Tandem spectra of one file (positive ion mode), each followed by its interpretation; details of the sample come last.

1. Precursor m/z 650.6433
650.643 / 23 precursor | 632.632 / 100 C42H82NO2+ |
630.615 / 3 | 614.623 / 41 C42H80NO+ |
602.623 / 12 C41H80NO+ | 368.389 / 7 C24H50NO+ |
282.279 / 22 C18H36NO+ | 264.268 / 49 C18H34N+ |
252.269 / 15 C17H34N+
-> Lipid: Cer 18:1;O2/24:0 (C42H83NO3, [M+H]+). RT 533 s.

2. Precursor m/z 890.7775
890.775 / 47 precursor | 873.752 / 24 C55H101O7+ |
855.741 / 100 C55H99O6+ | 617.512 / 10 C39H69O5+ |
603.532 / 9 C39H71O4+ | 601.518 / 21 C39H69O4+ |
599.502 / 40 | 577.516 / 22 C37H69O4+ |
575.503 / 37 C37H67O4+ | 573.487 / 33 C37H65O4+
-> Ion C55H104NO7+, likely [M+NH4]+ of C55H100O7; structure open. Likely class: Glycerolipids. Estimated probability 0.99. RT 552 s.

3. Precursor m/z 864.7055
847.708 / 56 | 623.501 / 17 C41H67O4+ |
599.501 / 16 C39H67O4+ | 591.496 / 100 C37H67O5+ |
577.517 / 36 C37H69O4+ | 573.487 / 32 C37H65O4+ |
565.481 / 22 C35H65O5+ | 551.501 / 28 C35H67O4+ |
549.487 / 24 C35H65O4+ | 519.439 / 26 C33H59O4+
-> The ion is C55H94NO6+. Likely class: Glycerolipids. Estimated probability 0.99. RT 575 s.

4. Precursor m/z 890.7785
873.746 / 40 | 855.742 / 16 C55H99O6+ |
623.502 / 50 | 617.511 / 75 C39H69O5+ |
599.503 / 13 | 591.497 / 61 C37H67O5+ |
577.518 / 100 C37H69O4+ | 575.503 / 22 C37H67O4+ |
573.487 / 13 C37H65O4+ | 545.456 / 48 C35H61O4+
-> The ion is C55H104NO7+. Likely class: Glycerolipids. Estimated probability 1.00. RT 583 s.

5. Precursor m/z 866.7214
866.719 / 100 precursor | 849.695 / 37 C55H93O6+ |
621.488 / 23 C41H65O4+ | 601.517 / 19 C39H69O4+ |
599.502 / 32 C39H67O4+ | 595.472 / 24 C39H63O4+ |
593.457 / 16 C39H61O4+ | 569.456 / 16 C37H61O4+ |
547.471 / 25 C35H63O4+ | 521.455 / 70 C33H61O4+
-> Lipid: TG 52:7 (C55H92O6, [M+NH4]+). RT 585 s.

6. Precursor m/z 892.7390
892.739 / 100 precursor | 875.721 / 47 |
621.484 / 22 C41H65O4+ | 619.517 / 41 |
601.516 / 25 C39H69O4+ | 593.511 / 30 C37H69O5+ |
577.516 / 42 C37H69O4+ | 575.501 / 29 C37H67O4+ |
573.485 / 26 C37H65O4+ | 547.469 / 76 C35H63O4+
-> The ion is C57H98NO6+. Likely class: Glycerolipids. Estimated probability 0.99. RT 590 s.

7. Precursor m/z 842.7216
842.719 / 77 precursor | 825.695 / 27 C53H93O6+ |
577.516 / 15 C37H69O4+ | 575.500 / 100 C37H67O4+ |
571.469 / 13 C37H63O4+ | 569.455 / 47 C37H61O4+ |
545.455 / 31 C35H61O4+ | 523.470 / 13 C33H63O4+ |
521.456 / 11 C33H61O4+ | 233.190 / 9 C16H25O+
-> [M+NH4]+ of TG 50:5, C53H92O6 (rule-based lipid annotation). RT 592 s.

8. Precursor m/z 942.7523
942.751 / 100 precursor | 925.730 / 12 C61H97O6+ |
907.760 / 3 | 669.488 / 11 C45H65O4+ |
623.503 / 30 C41H67O4+ | 621.485 / 7 C41H65O4+ |
599.504 / 4 C39H67O4+ | 597.486 / 28 C39H65O4+ |
577.518 / 4 C37H69O4+ | 313.274 / 6 C19H37O3+
-> Level 3: TG 58:11 | C61H96O6 | [M+NH4]+. RT 593 s.

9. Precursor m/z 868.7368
868.734 / 100 precursor | 851.710 / 30 C55H95O6+ |
623.502 / 20 C41H67O4+ | 601.517 / 28 C39H69O4+ |
595.470 / 33 C39H63O4+ | 575.501 / 27 C37H67O4+ |
571.471 / 15 C37H63O4+ | 549.487 / 27 C35H65O4+ |
547.471 / 18 C35H63O4+ | 523.470 / 53 C33H63O4+
-> Level 3: TG 52:6 | C55H94O6 | [M+NH4]+. RT 597 s.

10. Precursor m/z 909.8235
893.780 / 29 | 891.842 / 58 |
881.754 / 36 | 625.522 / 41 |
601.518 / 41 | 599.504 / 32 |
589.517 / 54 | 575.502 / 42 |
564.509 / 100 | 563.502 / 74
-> No annotation. RT 613 s.

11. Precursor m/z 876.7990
876.797 / 69 precursor | 874.004 / 8 |
859.773 / 23 C55H103O6+ | 605.521 / 24 |
603.531 / 92 C39H71O4+ | 579.094 / 8 |
578.905 / 8 | 578.528 / 11 |
577.515 / 100 C37H69O4+ | 265.252 / 9 C18H33O+
-> Level 3: TG 52:2 | C55H102O6 | [M+NH4]+. RT 632 s.

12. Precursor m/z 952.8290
952.828 / 100 precursor | 935.804 / 19 C61H107O6+ |
679.564 / 13 C45H75O4+ | 653.548 / 18 C43H73O4+ |
651.531 / 5 C43H71O4+ | 631.564 / 7 C41H75O4+ |
625.518 / 5 C41H69O4+ | 605.547 / 6 C39H73O4+ |
603.534 / 9 C39H71O4+ | 577.519 / 15 C37H69O4+
-> Lipid: TG 58:6 (C61H106O6, [M+NH4]+). RT 634 s.

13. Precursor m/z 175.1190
175.119 / 100 precursor | 158.092 / 10 C6H12N3O2+ |
157.108 / 3 C6H13N4O+ | 130.096 / 10 C5H12N3O+ |
116.071 / 13 C5H10NO2+ (piece *CCCC(N)C(=O)O) | 112.086 / 2 C5H10N3+ |
70.067 / 47 | 60.058 / 9
-> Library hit: Arginine; C6H14N4O2; [M+H]+; N=C(N)NCCCC(N)C(=O)O. Class: Organic acids and derivatives / Carboxylic acids and derivatives. RT 655 s.

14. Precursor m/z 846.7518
846.752 / 100 precursor | 829.731 / 6 C53H97O6+ |
601.513 / 9 | 577.516 / 2 C37H69O4+ |
575.502 / 36 C37H67O4+ | 573.487 / 30 C37H65O4+ |
551.505 / 2 C35H67O4+ | 549.486 / 28 C35H65O4+ |
547.469 / 12 C35H63O4+
-> [M+NH4]+ of TG 50:3, C53H96O6 (rule-based lipid annotation). Only the total of carbons and double bonds is known. RT 658 s.

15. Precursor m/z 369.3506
369.352 / 100 precursor | 259.241 / 4 C19H31+ |
257.226 / 4 C19H29+ | 243.211 / 5 C18H27+ |
215.180 / 5 C16H23+ | 175.148 / 6 C13H19+ |
161.133 / 13 C12H17+ | 149.132 / 5 C11H17+ |
147.117 / 12 C11H15+ | 135.117 / 6 C10H15+
-> The ion is C27H45+. Likely class: Steroids and steroid derivatives. Estimated probability 1.00. RT 662 s.

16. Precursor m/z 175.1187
175.118 / 100 precursor | 158.092 / 10 C6H12N3O2+ |
157.108 / 2 C6H13N4O+ | 130.097 / 10 C5H12N3O+ |
116.070 / 14 C5H10NO2+ (piece *CCCC(N)C(=O)O) | 112.085 / 2 |
72.085 / 2 | 71.052 / 2 |
70.067 / 52 | 60.058 / 9
-> [M+H]+ of Arginine (C6H14N4O2); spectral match. N=C(N)NCCCC(N)C(=O)O. RT 677 s.

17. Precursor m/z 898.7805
898.791 / 100 precursor | 881.756 / 11 C57H101O6+ |
625.518 / 8 C41H69O4+ | 603.530 / 2 C39H71O4+ |
601.517 / 14 C39H69O4+ | 599.502 / 13 C39H67O4+ |
577.518 / 17 C37H69O4+ | 575.501 / 5 C37H67O4+ |
339.288 / 1 C21H39O3+ | 287.237 / 1 C20H31O+
-> triacylglycerol; TG 54:5; C57H100O6; [M+NH4]+. RT 684 s.

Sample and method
Source: Mus musculus
Sample metadata: genotype: knockout; medium: high fat diet for 10 weeks; material: liver; method: QTOF positive mode
Study: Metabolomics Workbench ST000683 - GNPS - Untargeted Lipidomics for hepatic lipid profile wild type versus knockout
